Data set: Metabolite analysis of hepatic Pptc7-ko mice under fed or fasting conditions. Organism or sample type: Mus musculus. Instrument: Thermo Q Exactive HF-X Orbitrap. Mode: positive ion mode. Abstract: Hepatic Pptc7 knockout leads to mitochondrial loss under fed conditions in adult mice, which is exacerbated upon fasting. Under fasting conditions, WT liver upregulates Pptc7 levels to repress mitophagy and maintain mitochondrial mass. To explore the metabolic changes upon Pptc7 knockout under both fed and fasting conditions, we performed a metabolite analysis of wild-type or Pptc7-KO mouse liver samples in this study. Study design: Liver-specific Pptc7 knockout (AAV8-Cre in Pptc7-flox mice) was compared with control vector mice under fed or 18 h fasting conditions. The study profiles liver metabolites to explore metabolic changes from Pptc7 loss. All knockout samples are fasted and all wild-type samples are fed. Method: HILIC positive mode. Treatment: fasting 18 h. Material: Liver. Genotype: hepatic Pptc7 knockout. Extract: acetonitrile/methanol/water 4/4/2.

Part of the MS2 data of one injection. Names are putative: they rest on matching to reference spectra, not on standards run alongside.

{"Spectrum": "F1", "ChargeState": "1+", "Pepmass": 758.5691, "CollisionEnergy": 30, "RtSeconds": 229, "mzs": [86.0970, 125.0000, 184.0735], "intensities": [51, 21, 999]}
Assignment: Lipid PC 34:2 (C42H80NO8P, [M+H]+); chains and positions are not fixed. Estimated probability 0.99.
Annotated peaks: 184.0735 C5H15NO4P+ | 86.0970 C5H12N+

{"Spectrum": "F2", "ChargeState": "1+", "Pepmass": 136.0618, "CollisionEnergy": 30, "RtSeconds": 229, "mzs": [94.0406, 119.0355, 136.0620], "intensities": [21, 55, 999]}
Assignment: Ion formula C5H6N5+; adduct and structure open. May be an in-source fragment. Estimated probability 1.00.
Annotated peaks: 136.0620 C5H6N5+ precursor | 119.0355 C5H3N4+ (loss of NH3) | 94.0406 C4H4N3+ (loss of CH2N2)

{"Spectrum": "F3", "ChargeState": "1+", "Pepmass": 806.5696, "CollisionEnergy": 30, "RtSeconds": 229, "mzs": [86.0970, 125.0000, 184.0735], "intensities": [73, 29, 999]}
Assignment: Lipid PC 38:6 (C46H80NO8P, [M+H]+); chains and positions are not fixed. Estimated probability 0.98.
Annotated peaks: 184.0735 C5H15NO4P+ | 86.0970 C5H12N+

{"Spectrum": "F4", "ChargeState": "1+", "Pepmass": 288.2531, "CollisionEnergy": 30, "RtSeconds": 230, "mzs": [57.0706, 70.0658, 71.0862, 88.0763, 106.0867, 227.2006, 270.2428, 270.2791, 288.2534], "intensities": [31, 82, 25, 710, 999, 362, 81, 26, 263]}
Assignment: [M+H]+ of Lauryl diethanolamide (C16H33NO3); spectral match. CCCCCCCCCCCC(=O)N(CCO)CCO The spectrum does not place double bonds or branches. Class: Fatty Acyls.
Annotated peaks: 288.2534 C16H34NO3+ precursor | 227.2006 C14H27O2+ (loss of C2H7NO) | 106.0867 C4H12NO2+ (loss of C12H22O) | 88.0763 C4H10NO+ | 71.0862 C5H11+ | 70.0658 C4H8N+

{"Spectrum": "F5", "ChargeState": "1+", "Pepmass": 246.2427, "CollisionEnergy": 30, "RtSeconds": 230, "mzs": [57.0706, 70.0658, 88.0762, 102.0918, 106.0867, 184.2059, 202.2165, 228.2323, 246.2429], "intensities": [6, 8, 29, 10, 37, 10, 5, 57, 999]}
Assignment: Ion formula C14H32NO2+; adduct and structure open. Estimated probability 1.00.
Annotated peaks: 246.2429 C14H32NO2+ precursor | 228.2323 C14H30NO+ (loss of H2O) | 202.2165 C12H28NO+ (loss of C2H4O) | 184.2059 C12H26N+ (loss of C2H6O2) | 57.0706 C4H9+ (loss of C10H23NO2)

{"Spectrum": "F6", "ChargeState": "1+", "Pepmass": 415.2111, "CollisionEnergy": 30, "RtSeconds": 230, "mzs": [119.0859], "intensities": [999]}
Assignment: Ion formula C24H31O6+; adduct and structure open. Estimated probability 0.96.
Chance of each structure: CCc1ccc(C2OC3COC(c4ccc(CC)cc4)OC3C(C(O)CO)O2)cc1 as [M+H]+ (10%) | Schizandrin, COc1cc2c(c(OC)c1OC)-c1c(cc(OC)c(OC)c1OC)CC(C)(O)C(C)C2 as [M+H-H2O]+ (6%) | Dimethyldibenzylidene sorbitol, Cc1ccc(C2OC3COC(c4ccc(C)c(C)c4)OC3C(C(O)CO)O2)cc1C as [M+H]+ (4%) | other (80%)
Annotated peaks: 119.0859 C9H11+

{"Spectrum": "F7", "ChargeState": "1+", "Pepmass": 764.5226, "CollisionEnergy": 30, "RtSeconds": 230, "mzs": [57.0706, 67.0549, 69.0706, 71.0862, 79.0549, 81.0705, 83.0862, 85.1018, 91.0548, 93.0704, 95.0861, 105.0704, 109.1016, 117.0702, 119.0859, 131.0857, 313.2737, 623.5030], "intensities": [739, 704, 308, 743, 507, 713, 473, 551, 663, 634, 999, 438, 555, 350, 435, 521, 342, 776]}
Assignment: phosphatidylethanolamine; PE 38:6; C43H74NO8P; [M+H]+.
Annotated peaks: 131.0857 C10H11+ | 119.0859 C9H11+ | 117.0702 C9H9+ | 109.1016 C8H13+ | 105.0704 C8H9+ | 95.0861 C7H11+ | 93.0704 C7H9+ | 91.0548 C7H7+ | 85.1018 C6H13+ | 83.0862 C6H11+ | 81.0705 C6H9+ | 79.0549 C6H7+ | 71.0862 C5H11+ | 69.0706 C5H9+ | 67.0549 C5H7+ | 57.0706 C4H9+

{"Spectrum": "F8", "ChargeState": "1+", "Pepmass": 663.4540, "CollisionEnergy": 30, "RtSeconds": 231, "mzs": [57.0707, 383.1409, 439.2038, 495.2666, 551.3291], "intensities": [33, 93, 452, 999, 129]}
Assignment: Not annotated.
